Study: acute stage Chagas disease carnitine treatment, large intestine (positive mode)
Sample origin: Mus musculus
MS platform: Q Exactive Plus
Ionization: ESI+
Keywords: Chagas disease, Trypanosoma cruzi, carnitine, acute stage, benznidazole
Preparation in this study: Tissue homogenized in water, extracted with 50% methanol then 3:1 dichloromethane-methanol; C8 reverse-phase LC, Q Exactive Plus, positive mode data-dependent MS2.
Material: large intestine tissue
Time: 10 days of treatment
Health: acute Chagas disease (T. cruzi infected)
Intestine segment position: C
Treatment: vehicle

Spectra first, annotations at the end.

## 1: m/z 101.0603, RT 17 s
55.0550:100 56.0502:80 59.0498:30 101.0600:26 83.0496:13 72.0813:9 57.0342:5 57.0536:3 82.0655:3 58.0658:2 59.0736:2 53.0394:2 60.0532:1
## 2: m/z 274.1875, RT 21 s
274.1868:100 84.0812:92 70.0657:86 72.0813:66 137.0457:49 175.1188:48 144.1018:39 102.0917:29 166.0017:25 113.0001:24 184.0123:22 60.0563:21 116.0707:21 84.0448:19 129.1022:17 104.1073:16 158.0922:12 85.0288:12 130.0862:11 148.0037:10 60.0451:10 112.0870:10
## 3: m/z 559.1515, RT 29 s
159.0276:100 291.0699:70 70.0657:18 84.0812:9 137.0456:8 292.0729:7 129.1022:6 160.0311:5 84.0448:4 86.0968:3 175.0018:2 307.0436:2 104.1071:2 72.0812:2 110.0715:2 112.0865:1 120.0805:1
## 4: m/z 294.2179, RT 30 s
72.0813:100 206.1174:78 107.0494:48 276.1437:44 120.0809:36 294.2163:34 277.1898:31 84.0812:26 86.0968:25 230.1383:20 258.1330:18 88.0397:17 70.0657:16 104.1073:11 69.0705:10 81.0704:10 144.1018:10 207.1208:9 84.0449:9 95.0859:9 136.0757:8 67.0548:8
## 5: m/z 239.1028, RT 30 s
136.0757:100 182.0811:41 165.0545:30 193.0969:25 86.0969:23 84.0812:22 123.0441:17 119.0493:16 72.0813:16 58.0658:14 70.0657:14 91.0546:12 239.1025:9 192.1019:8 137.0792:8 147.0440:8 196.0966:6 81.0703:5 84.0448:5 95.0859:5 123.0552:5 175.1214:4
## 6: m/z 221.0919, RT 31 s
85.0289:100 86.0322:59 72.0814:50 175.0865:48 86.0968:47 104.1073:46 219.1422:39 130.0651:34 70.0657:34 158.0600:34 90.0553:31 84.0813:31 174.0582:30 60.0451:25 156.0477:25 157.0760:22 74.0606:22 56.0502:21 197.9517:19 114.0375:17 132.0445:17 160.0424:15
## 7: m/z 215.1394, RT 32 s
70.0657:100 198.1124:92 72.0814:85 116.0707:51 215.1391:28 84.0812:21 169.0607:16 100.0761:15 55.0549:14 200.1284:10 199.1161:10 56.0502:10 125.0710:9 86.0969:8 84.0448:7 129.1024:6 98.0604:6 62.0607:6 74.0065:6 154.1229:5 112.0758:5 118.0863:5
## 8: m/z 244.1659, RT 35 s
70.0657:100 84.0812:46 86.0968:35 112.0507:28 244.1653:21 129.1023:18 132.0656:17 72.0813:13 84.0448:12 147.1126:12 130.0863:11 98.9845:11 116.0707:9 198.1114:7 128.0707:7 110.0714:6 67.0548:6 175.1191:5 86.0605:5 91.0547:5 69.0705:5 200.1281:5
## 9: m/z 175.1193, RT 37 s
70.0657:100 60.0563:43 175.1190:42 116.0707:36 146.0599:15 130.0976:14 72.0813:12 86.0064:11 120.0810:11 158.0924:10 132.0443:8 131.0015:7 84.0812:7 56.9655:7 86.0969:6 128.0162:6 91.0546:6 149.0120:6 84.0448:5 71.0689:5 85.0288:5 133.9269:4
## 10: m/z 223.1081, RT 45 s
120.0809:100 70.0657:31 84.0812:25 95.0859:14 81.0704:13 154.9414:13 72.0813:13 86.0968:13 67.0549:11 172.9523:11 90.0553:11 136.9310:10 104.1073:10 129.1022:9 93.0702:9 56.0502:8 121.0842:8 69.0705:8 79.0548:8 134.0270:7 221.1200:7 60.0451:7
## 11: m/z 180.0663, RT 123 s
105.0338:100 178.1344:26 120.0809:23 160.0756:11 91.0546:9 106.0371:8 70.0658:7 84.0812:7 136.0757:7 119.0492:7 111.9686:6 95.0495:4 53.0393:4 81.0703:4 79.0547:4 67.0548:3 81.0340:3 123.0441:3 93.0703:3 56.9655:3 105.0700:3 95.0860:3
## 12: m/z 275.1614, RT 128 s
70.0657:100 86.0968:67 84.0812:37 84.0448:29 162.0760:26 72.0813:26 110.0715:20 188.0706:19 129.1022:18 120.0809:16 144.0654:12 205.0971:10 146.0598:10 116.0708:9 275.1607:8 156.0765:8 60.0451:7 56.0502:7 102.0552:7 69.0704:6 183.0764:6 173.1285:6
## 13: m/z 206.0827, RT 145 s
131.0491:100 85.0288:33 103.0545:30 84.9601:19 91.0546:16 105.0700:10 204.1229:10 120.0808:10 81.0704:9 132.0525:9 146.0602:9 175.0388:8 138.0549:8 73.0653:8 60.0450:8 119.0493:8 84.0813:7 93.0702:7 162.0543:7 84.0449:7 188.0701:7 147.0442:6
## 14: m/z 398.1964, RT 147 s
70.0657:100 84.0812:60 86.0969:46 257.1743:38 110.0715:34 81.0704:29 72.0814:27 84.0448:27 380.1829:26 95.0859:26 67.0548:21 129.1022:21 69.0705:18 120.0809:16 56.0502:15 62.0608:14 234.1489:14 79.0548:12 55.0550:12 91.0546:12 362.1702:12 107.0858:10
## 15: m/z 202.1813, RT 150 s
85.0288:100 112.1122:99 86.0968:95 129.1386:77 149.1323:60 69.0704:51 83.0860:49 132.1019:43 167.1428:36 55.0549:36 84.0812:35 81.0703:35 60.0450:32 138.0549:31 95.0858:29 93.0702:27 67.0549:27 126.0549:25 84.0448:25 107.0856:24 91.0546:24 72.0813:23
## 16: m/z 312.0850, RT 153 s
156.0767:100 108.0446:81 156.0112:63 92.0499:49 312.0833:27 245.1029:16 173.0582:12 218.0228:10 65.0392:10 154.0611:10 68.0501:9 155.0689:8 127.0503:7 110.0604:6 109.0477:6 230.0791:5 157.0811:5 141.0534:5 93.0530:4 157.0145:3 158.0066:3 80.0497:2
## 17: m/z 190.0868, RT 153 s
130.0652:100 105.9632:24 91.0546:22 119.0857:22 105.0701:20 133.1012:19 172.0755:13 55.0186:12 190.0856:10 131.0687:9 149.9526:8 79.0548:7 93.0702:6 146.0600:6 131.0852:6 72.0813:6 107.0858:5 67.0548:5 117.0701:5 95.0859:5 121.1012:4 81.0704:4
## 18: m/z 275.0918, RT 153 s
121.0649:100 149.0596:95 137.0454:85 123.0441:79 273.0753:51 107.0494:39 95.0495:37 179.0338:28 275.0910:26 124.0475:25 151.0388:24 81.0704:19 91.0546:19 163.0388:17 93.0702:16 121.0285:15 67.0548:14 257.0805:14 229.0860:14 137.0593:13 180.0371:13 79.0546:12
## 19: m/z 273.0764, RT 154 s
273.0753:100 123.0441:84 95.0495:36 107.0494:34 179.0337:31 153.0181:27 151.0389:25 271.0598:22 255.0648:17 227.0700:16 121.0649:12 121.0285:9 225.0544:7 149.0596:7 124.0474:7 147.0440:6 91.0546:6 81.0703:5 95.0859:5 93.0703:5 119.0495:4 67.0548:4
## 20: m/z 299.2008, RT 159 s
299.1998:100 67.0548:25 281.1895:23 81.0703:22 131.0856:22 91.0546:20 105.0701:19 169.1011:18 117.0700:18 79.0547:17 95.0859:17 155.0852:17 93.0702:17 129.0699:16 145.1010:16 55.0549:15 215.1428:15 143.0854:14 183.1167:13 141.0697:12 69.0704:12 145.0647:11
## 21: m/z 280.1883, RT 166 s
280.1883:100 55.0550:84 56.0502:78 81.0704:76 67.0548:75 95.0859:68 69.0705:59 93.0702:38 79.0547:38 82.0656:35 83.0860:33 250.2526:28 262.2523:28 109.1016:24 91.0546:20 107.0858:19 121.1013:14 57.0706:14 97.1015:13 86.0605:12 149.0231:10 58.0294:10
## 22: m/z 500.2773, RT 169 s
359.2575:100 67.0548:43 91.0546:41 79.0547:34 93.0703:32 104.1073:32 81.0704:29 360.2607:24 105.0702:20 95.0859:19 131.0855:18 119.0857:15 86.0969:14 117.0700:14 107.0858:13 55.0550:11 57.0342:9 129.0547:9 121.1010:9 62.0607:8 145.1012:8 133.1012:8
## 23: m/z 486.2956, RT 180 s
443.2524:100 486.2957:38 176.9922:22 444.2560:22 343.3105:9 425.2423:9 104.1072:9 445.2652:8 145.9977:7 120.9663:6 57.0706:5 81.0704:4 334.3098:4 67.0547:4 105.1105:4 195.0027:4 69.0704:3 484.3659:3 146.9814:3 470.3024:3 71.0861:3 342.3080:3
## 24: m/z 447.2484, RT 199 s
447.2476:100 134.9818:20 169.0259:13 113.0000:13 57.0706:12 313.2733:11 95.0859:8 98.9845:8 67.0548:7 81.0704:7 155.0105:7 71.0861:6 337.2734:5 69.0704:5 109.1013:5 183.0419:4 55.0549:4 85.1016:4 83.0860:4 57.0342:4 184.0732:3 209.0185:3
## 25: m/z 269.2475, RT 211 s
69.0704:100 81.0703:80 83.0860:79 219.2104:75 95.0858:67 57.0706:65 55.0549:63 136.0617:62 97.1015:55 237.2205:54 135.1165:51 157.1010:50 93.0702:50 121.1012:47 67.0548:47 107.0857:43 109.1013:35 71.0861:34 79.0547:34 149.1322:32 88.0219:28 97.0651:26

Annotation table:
1 (101.0603): Likely formula C5H8O2 ([M+H]+, ion C5H9O2+).
Chance of each structure for C5H8O2 [M+H]+: 5-valerolactone, O=C1CCCCO1, p=25% | 4-pentenoic acid, C=CCCC(=O)O, p=5% | Gamma-Valerolactone, CC1CCC(=O)O1, p=5% | Glutaraldehyde, O=CCCCC=O, p=3% | none of these, p=62%
Peak formulas, by exact mass: 55.0550 = C4H7+ loss of CH2O2 | 57.0342 = C3H5O+ loss of C2H4O | 59.0498 = C3H7O+ loss of C2H2O | 83.0496 = C5H7O+ loss of H2O | 101.0600 = C5H9O2+ precursor
2 (274.1875): Best ion formula, uncertain: C11H24N5O3+. Class: Carboxylic acids and derivatives.
Peak formulas, by exact mass: 60.0451 = C2H6NO+ | 70.0657 = C4H8N+ | 72.0813 = C4H10N+ | 84.0448 = C4H6NO+ | 84.0812 = C5H10N+ | 85.0288 = C4H5O2+ | 102.0917 = C5H12NO+ | 104.1073 = C5H14NO+ | 112.0870 = C5H10N3+ | 116.0707 = C5H10NO2+ | 129.1022 = C6H13N2O+ | 130.0862 = C6H12NO2+ | 137.0457 = C5H5N4O+ | 144.1018 = C7H14NO2+ | 158.0922 = C6H12N3O2+ | 175.1188 = C6H15N4O2+ loss of C5H9NO | 274.1868 = C11H24N5O3+ precursor
3 (559.1515): Composition C20H24N8NaO10+; not identified further. Class: Purine nucleosides.
Peak formulas, by exact mass: 70.0657 = C4H8N+ | 84.0812 = C5H10N+ | 129.1022 = C6H13N2O+
4 (294.2179): Composition C16H28N3O2+; not identified further. Estimated probability 0.96.
Peak formulas, by exact mass: 67.0548 = C5H7+ | 69.0705 = C5H9+ | 70.0657 = C4H8N+ | 72.0813 = C4H10N+ | 81.0704 = C6H9+ | 84.0449 = C4H6NO+ | 84.0812 = C5H10N+ | 86.0968 = C5H12N+ | 88.0397 = C3H6NO2+ | 95.0859 = C7H11+ | 104.1073 = C5H14NO+ | 107.0494 = C7H7O+ | 120.0809 = C8H10N+ | 136.0757 = C8H10NO+ | 144.1018 = C7H14NO2+ | 206.1174 = C12H16NO2+ loss of C4H12N2 | 294.2163 = C16H28N3O2+ precursor
5 (239.1028): Formula C11H14N2O4, ion [M+H]+. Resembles Gly-Tyr (NCC(=O)NC(Cc1ccc(O)cc1)C(=O)O) but not peak for peak; possibly an isomer. (Organic acids and derivatives / Carboxylic acids and derivatives).
Peak formulas, by exact mass: 70.0657 = C4H8N+ | 72.0813 = C4H10N+ | 84.0812 = C5H10N+ | 86.0969 = C5H12N+ | 91.0546 = C7H7+ | 119.0493 = C8H7O+ | 123.0441 = C7H7O2+ | 123.0552 = C6H7N2O+ | 136.0757 = C8H10NO+ | 147.0440 = C9H7O2+ loss of C2H8N2O2 | 165.0545 = C9H9O3+ loss of C2H6N2O | 182.0811 = C9H12NO3+ loss of C2H3NO | 193.0969 = C10H13N2O2+ loss of CH2O2 | 239.1025 = C11H15N2O4+ precursor
6 (221.0919): Composition C11H13N2O3+; not identified further. Estimated probability 0.97.
Chance of each structure for C11H12N2O3 [M+H]+: Oxindolylalanine, NC(CC1C(=O)Nc2ccccc21)C(=O)O, p=20% | O=CC1CC2(O)c3ccccc3NC2(O)N1, p=4% | none of these, p=76%
Peak formulas, by exact mass: 56.0502 = C3H6N+ | 60.0451 = C2H6NO+ | 70.0657 = C4H8N+ | 74.0606 = C3H8NO+ | 84.0813 = C5H10N+ | 85.0289 = C4H5O2+ | 90.0553 = C3H8NO2+ | 130.0651 = C9H8N+ loss of C2H5NO3 | 132.0445 = C8H6NO+ loss of C3H7NO2 | 157.0760 = C10H9N2+ loss of CH2O2 + H2O | 158.0600 = C10H8NO+ loss of CH5NO2 | 175.0865 = C10H11N2O+ loss of CH2O2
7 (215.1394): Likely formula C10H18N2O3 ([M+H]+, ion C10H19N2O3+). Class: Carboxylic acids and derivatives.
Chance of each structure for C10H18N2O3 [M+H]+: 1-(5-aminopentanoyl)pyrrolidine-2-carboxylic acid, NCCCCC(=O)N1CCCC1C(=O)O (in silico), p=19% | none of these, p=81%
Peak formulas, by exact mass: 55.0549 = C4H7+ | 56.0502 = C3H6N+ | 62.0607 = C2H8NO+ | 70.0657 = C4H8N+ | 72.0814 = C4H10N+ | 84.0448 = C4H6NO+ | 84.0812 = C5H10N+ | 86.0969 = C5H12N+ | 98.0604 = C5H8NO+ | 100.0761 = C5H10NO+ | 112.0758 = C6H10NO+ | 116.0707 = C5H10NO2+ loss of C5H9NO | 118.0863 = C5H12NO2+ loss of C5H7NO | 125.0710 = C6H9N2O+ loss of C4H10O2 | 129.1024 = C6H13N2O+ loss of C4H6O2 | 154.1229 = C9H16NO+ loss of CH3NO2 | 198.1124 = C10H16NO3+ loss of NH3 | 215.1391 = C10H19N2O3+ precursor
8 (244.1659): Likely formula C11H21N3O3 ([M+H]+, ion C11H22N3O3+). Class: Carboxylic acids and derivatives.
Peak formulas, by exact mass: 67.0548 = C5H7+ | 69.0705 = C5H9+ | 70.0657 = C4H8N+ | 72.0813 = C4H10N+ | 84.0448 = C4H6NO+ | 84.0812 = C5H10N+ | 86.0605 = C4H8NO+ | 86.0968 = C5H12N+ | 91.0547 = C7H7+ | 110.0714 = C5H8N3+ | 112.0507 = C4H6N3O+ | 116.0707 = C5H10NO2+ | 128.0707 = C6H10NO2+ | 129.1023 = C6H13N2O+ | 130.0863 = C6H12NO2+ | 132.0656 = C5H10NO3+ | 147.1126 = C6H15N2O2+ loss of C5H7NO | 200.1281 = C10H18NO3+ loss of CH4N2 | 244.1653 = C11H22N3O3+ precursor
9 (175.1193): Likely formula C6H14N4O2 ([M+H]+, ion C6H15N4O2+). Class: Carboxylic acids and derivatives. Estimated probability 0.95.
Chance of each structure for C6H14N4O2 [M+H]+: Arginine, NC(N)=NCCCC(N)C(=O)O, p=44% | none of these, p=56%
Peak formulas, by exact mass: 70.0657 = C4H8N+ | 72.0813 = C4H10N+ | 84.0448 = C4H6NO+ loss of C2H9N3O | 84.0812 = C5H10N+ loss of CH5N3O2 | 85.0288 = C4H5O2+ loss of C2H10N4 | 86.0969 = C5H12N+ loss of CH3N3O2 | 116.0707 = C5H10NO2+ loss of CH5N3 | 130.0976 = C5H12N3O+ loss of CH3NO | 158.0924 = C6H12N3O2+ loss of NH3 | 175.1190 = C6H15N4O2+ precursor
10 (223.1081): Likely formula C11H14N2O3 ([M+H]+, ion C11H15N2O3+).
Peak formulas, by exact mass: 56.0502 = C3H6N+ | 60.0451 = C2H6NO+ | 67.0549 = C5H7+ | 69.0705 = C5H9+ | 70.0657 = C4H8N+ | 72.0813 = C4H10N+ | 79.0548 = C6H7+ | 81.0704 = C6H9+ | 84.0812 = C5H10N+ | 86.0968 = C5H12N+ | 90.0553 = C3H8NO2+ | 93.0702 = C7H9+ | 95.0859 = C7H11+ | 120.0809 = C8H10N+
11 (180.0663): Likely formula C9H9NO3 ([M+H]+, ion C9H10NO3+). Estimated probability 0.90.
Chance of each structure for C9H9NO3 [M+H]+: Hippuric acid, O=C(O)CNC(=O)c1ccccc1, p=39% | none of these, p=61%
Peak formulas, by exact mass: 91.0546 = C7H7+ loss of C2H3NO3 | 95.0495 = C6H7O+ loss of C3H3NO2 | 105.0338 = C7H5O+ loss of C2H5NO2 | 119.0492 = C8H7O+ loss of CH3NO2 | 136.0757 = C8H10NO+ loss of CO2
12 (275.1614): Likely formula C12H22N2O5 ([M+H]+, ion C12H23N2O5+). Class: Carboxylic acids and derivatives. Estimated probability 0.97.
Peak formulas, by exact mass: 56.0502 = C3H6N+ | 60.0451 = C2H6NO+ | 69.0704 = C5H9+ | 70.0657 = C4H8N+ | 72.0813 = C4H10N+ | 84.0448 = C4H6NO+ | 84.0812 = C5H10N+ | 86.0968 = C5H12N+ | 102.0552 = C4H8NO2+ | 116.0708 = C5H10NO2+ | 120.0809 = C8H10N+ | 129.1022 = C6H13N2O+ | 144.0654 = C6H10NO3+ | 146.0598 = C9H8NO+ | 162.0760 = C6H12NO4+ | 173.1285 = C8H17N2O2+ | 205.0971 = C11H13N2O2+ loss of CH10O3 | 275.1607 = C12H23N2O5+ precursor
13 (206.0827): Composition C11H12NO3+; not identified further.
Peak formulas, by exact mass: 60.0450 = C2H6NO+ | 81.0704 = C6H9+ | 84.0449 = C4H6NO+ | 85.0288 = C4H5O2+ | 91.0546 = C7H7+ | 93.0702 = C7H9+ | 103.0545 = C8H7+ | 105.0700 = C8H9+ | 119.0493 = C8H7O+ loss of C3H5NO2 | 120.0808 = C8H10N+ loss of C3H2O3 | 131.0491 = C9H7O+ loss of C2H5NO2 | 138.0549 = C7H8NO2+ loss of C4H4O | 146.0602 = C9H8NO+ loss of C2H4O2 | 147.0442 = C9H7O2+ loss of C2H5NO | 175.0388 = C10H7O3+ loss of CH5N
14 (398.1964): The ion is best explained as C23H28NO5+.
Peak formulas, by exact mass: 55.0550 = C4H7+ | 56.0502 = C3H6N+ | 62.0608 = C2H8NO+ | 67.0548 = C5H7+ | 69.0705 = C5H9+ | 70.0657 = C4H8N+ | 72.0814 = C4H10N+ | 79.0548 = C6H7+ | 81.0704 = C6H9+ | 84.0448 = C4H6NO+ | 84.0812 = C5H10N+ | 86.0969 = C5H12N+ | 91.0546 = C7H7+ | 95.0859 = C7H11+ | 107.0858 = C8H11+ | 120.0809 = C8H10N+ | 234.1489 = C14H20NO2+
15 (202.1813): Composition C11H24NO2+; not identified further. Estimated probability 0.92.
Peak formulas, by exact mass: 55.0549 = C4H7+ | 60.0450 = C2H6NO+ | 67.0549 = C5H7+ | 69.0704 = C5H9+ | 72.0813 = C4H10N+ | 81.0703 = C6H9+ | 83.0860 = C6H11+ | 84.0448 = C4H6NO+ | 84.0812 = C5H10N+ | 85.0288 = C4H5O2+ | 86.0968 = C5H12N+ | 91.0546 = C7H7+ | 93.0702 = C7H9+ | 95.0858 = C7H11+ | 107.0856 = C8H11+ loss of C3H13NO2 | 112.1122 = C7H14N+ loss of C4H10O2 | 132.1019 = C6H14NO2+ loss of C5H10 | 149.1323 = C11H17+ loss of 2 H2O + NH3 | 167.1428 = C11H19O+ loss of H2O + NH3
16 (312.0850): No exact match. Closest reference: Sulfamethylthiazole, Cc1csc(NS(=O)(=O)c2ccc(N)cc2)n1 ([M+H]+ 270.0365), shifted by +42.0470 (+C3H6). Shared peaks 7, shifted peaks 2. Likely C13H17N3O2S2, observed as [M+H]+. The scaffold is a hypothesis.
Peak formulas, by exact mass: 65.0392 = C5H5+ | 68.0501 = C4H6N+ | 80.0497 = C5H6N+ | 92.0499 = C6H6N+ | 108.0446 = C6H6NO+ | 110.0604 = C6H8NO+ | 156.0112 = C6H6NO2S+ | 156.0767 = C6H10N3O2+ | 312.0833 = C13H18N3O2S2+ precursor
17 (190.0868): Composition C11H12NO2+; not identified further.
Peak formulas, by exact mass: 55.0186 = C3H3O+ | 67.0548 = C5H7+ | 79.0548 = C6H7+ | 81.0704 = C6H9+ | 91.0546 = C7H7+ loss of C4H5NO2 | 93.0702 = C7H9+ loss of C4H3NO2 | 105.0701 = C8H9+ loss of C3H3NO2 | 107.0858 = C8H11+ loss of C3HNO2 | 117.0701 = C9H9+ loss of C2H3NO2 | 119.0857 = C9H11+ loss of C2HNO2 | 130.0652 = C9H8N+ loss of C2H4O2 | 131.0852 = C10H11+ loss of CHNO2 | 146.0600 = C9H8NO+ loss of C2H4O | 172.0755 = C11H10NO+ loss of H2O | 190.0856 = C11H12NO2+ precursor
18 (275.0918): Likely formula C15H14O5 ([M+H]+, ion C15H15O5+). Estimated probability 0.96.
Chance of each structure for C15H14O5 [M+H]+: 3'-Hydroxy-O-desmethylangolensin, CC(C(=O)c1ccc(O)c(O)c1O)c1ccc(O)cc1, p=18% | 5'-Hydroxy-O-desmethylangolensin, CC(C(=O)c1cc(O)c(O)cc1O)c1ccc(O)cc1, p=17% | 6'-Hydroxy-O-desmethylangolensin, CC(C(=O)c1c(O)cc(O)cc1O)c1ccc(O)cc1, p=5% | 2,5-dihydroxy-4-[1-(4-hydroxyphenyl)ethyl]benzoic acid, CC(c1ccc(O)cc1)c1cc(O)c(C(=O)O)cc1O, p=4% | none of these, p=56%
Peak formulas, by exact mass: 67.0548 = C5H7+ | 79.0546 = C6H7+ | 81.0704 = C6H9+ | 91.0546 = C7H7+ | 93.0702 = C7H9+ | 95.0495 = C6H7O+ | 107.0494 = C7H7O+ | 121.0285 = C7H5O2+ | 121.0649 = C8H9O+ | 123.0441 = C7H7O2+ | 137.0454 = C4H9O5+ | 137.0593 = C8H9O2+ | 149.0596 = C9H9O2+ | 151.0388 = C8H7O3+ | 163.0388 = C9H7O3+ | 179.0338 = C9H7O4+ loss of C6H8O | 229.0860 = C14H13O3+ loss of CH2O2 | 257.0805 = C15H13O4+ loss of H2O | 275.0910 = C15H15O5+ precursor
19 (273.0764): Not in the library, but it fragments like Dihydrodaidzein (O=C1c2ccc(O)cc2OCC1c1ccc(O)cc1) offset by +15.9949 = +O. 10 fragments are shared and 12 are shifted. So [M+H]+ of C15H12O5. Likely change: an extra oxygen (hydroxylated or oxidized form). Treat the relationship as a lead only.
Peak formulas, by exact mass: 91.0546 = C7H7+ | 93.0703 = C7H9+ | 95.0495 = C6H7O+ | 107.0494 = C7H7O+ | 119.0495 = C8H7O+ | 121.0285 = C7H5O2+ | 121.0649 = C8H9O+ | 123.0441 = C7H7O2+ | 147.0440 = C9H7O2+ | 151.0389 = C8H7O3+ | 153.0181 = C7H5O4+ | 179.0337 = C9H7O4+ loss of C6H6O | 227.0700 = C14H11O3+ loss of CH2O2 | 255.0648 = C15H11O4+ loss of H2O | 273.0753 = C15H13O5+ precursor
20 (299.2008): Composition C20H27O2+; not identified further. Estimated probability 1.00.
Peak formulas, by exact mass: 55.0549 = C4H7+ | 67.0548 = C5H7+ | 69.0704 = C5H9+ | 79.0547 = C6H7+ | 81.0703 = C6H9+ | 91.0546 = C7H7+ | 93.0702 = C7H9+ | 95.0859 = C7H11+ | 105.0701 = C8H9+ | 117.0700 = C9H9+ | 129.0699 = C10H9+ | 131.0856 = C10H11+ | 141.0697 = C11H9+ | 143.0854 = C11H11+ | 145.0647 = C10H9O+ | 145.1010 = C11H13+ | 155.0852 = C12H11+ | 169.1011 = C13H13+ | 183.1167 = C14H15+ | 215.1428 = C15H19O+ loss of C5H8O | 281.1895 = C20H25O+ loss of H2O | 299.1998 = C20H27O2+ precursor
21 (280.1883): Composition C14H27NNaO3+; not identified further. Another ion of the same compound would help confirm this.
Peak formulas, by exact mass: 55.0550 = C4H7+ | 56.0502 = C3H6N+ | 57.0706 = C4H9+ | 58.0294 = C2H4NO+ | 67.0548 = C5H7+ | 69.0705 = C5H9+ | 79.0547 = C6H7+ | 81.0704 = C6H9+ | 82.0656 = C5H8N+ | 83.0860 = C6H11+ | 86.0605 = C4H8NO+ | 91.0546 = C7H7+ | 93.0702 = C7H9+ | 95.0859 = C7H11+ | 97.1015 = C7H13+ | 107.0858 = C8H11+ | 109.1016 = C8H13+ | 121.1013 = C9H13+ | 280.1883 = C14H27NNaO3+ precursor
22 (500.2773): Composition C25H43NO7P+; not identified further. Class: Glycerophospholipids. Estimated probability 1.00.
Peak formulas, by exact mass: 55.0550 = C4H7+ | 57.0342 = C3H5O+ | 62.0607 = C2H8NO+ | 67.0548 = C5H7+ | 79.0547 = C6H7+ | 81.0704 = C6H9+ | 86.0969 = C5H12N+ | 91.0546 = C7H7+ | 93.0703 = C7H9+ | 95.0859 = C7H11+ | 104.1073 = C5H14NO+ | 105.0702 = C8H9+ | 107.0858 = C8H11+ | 117.0700 = C9H9+ | 119.0857 = C9H11+ | 121.1010 = C9H13+ | 129.0547 = C6H9O3+ | 131.0855 = C10H11+ | 133.1012 = C10H13+ | 145.1012 = C11H13+ | 359.2575 = C23H35O3+
23 (486.2956): Composition C23H46NNaO6P+; not identified further. Estimated probability 0.95.
Peak formulas, by exact mass: 57.0706 = C4H9+ | 81.0704 = C6H9+ | 104.1072 = C5H14NO+ | 145.9977 = C2H6NNaO3P+ | 176.9922 = C3H7NaO5P+ | 425.2423 = C21H39NaO5P+ loss of C2H7NO | 443.2524 = C21H41NaO6P+ loss of C2H5N | 486.2957 = C23H46NNaO6P+ precursor
24 (447.2484): Likely formula C20H41O7P ([M+Na]+, ion C20H41NaO7P+). Class: Glycerophospholipids. Estimated probability 0.91.
Chance of each structure for C20H41O7P [M+Na]+: CCCCCCCCCCCCCCCC(=O)OCC(O)COP(=O)(O)OC, p=51% | CCCCCCCCCCCCCCCC(=O)OC(CO)COP(=O)(O)OC (in silico), p=5% | none of these, p=44%
Peak formulas, by exact mass: 55.0549 = C4H7+ | 57.0342 = C3H5O+ | 57.0706 = C4H9+ | 67.0548 = C5H7+ | 69.0704 = C5H9+ | 71.0861 = C5H11+ | 81.0704 = C6H9+ | 83.0860 = C6H11+ | 85.1016 = C6H13+ | 95.0859 = C7H11+ | 109.1013 = C8H13+ | 134.9818 = CH5NaO4P+ | 184.0732 = C9H12O4+• | 209.0185 = C4H11NaO6P+ | 313.2733 = C19H37O3+ | 337.2734 = C19H38NaO3+ | 447.2476 = C20H41NaO7P+ precursor
25 (269.2475): Composition C17H33O2+; not identified further. Class: Fatty Acyls. Estimated probability 1.00.
Chance of each structure for C17H34O3 [M+H-H2O]+: methyl 7-hydroxyhexadecanoate, CCCCCCCCCC(O)CCCCCC(=O)OC, p=7% | methyl 10-hydroxyhexadecanoate, CCCCCCC(O)CCCCCCCCC(=O)OC, p=7% | methyl 8-hydroxyhexadecanoate, CCCCCCCCC(O)CCCCCCC(=O)OC, p=6% | methyl 6-hydroxyhexadecanoate, CCCCCCCCCCC(O)CCCCC(=O)OC, p=5% | methyl 9-hydroxyhexadecanoate, CCCCCCCC(O)CCCCCCCC(=O)OC, p=3% | none of these, p=72%
Peak formulas, by exact mass: 55.0549 = C4H7+ | 57.0706 = C4H9+ | 67.0548 = C5H7+ | 69.0704 = C5H9+ | 71.0861 = C5H11+ | 79.0547 = C6H7+ | 81.0703 = C6H9+ | 83.0860 = C6H11+ | 93.0702 = C7H9+ | 95.0858 = C7H11+ | 97.0651 = C6H9O+ | 97.1015 = C7H13+ | 107.0857 = C8H11+ | 109.1013 = C8H13+ | 121.1012 = C9H13+ | 135.1165 = C10H15+ | 219.2104 = C16H27+ loss of CH6O2
